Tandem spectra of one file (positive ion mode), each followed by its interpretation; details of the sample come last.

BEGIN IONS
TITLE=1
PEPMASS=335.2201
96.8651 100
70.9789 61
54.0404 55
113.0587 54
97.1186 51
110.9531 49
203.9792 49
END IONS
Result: Unassigned. CE 30.

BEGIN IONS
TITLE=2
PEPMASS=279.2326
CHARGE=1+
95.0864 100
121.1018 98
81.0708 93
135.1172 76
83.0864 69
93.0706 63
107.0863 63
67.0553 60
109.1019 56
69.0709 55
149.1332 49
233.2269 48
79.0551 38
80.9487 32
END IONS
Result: The ion is C18H31O2+. Likely class: Fatty Acyls. CE 30.
Assigned peaks: 233.2269 C17H29+ | 149.1332 C11H17+ | 135.1172 C10H15+ | 121.1018 C9H13+ | 109.1019 C8H13+ | 107.0863 C8H11+ | 95.0864 C7H11+ | 93.0706 C7H9+ | 83.0864 C6H11+ | 81.0708 C6H9+ | 79.0551 C6H7+ | 69.0709 C5H9+ | 67.0553 C5H7+

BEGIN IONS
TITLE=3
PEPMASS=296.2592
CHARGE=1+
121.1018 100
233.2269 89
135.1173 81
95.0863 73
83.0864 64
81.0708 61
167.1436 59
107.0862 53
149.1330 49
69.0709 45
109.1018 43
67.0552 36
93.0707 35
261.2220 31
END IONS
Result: The ion is C18H34NO2+. CE 30.
Assigned peaks: 261.2220 C18H29O+ | 233.2269 C17H29+ | 167.1436 C11H19O+ | 149.1330 C11H17+ | 135.1173 C10H15+ | 121.1018 C9H13+ | 109.1018 C8H13+ | 107.0862 C8H11+ | 95.0863 C7H11+ | 93.0707 C7H9+ | 83.0864 C6H11+ | 81.0708 C6H9+ | 69.0709 C5H9+ | 67.0552 C5H7+
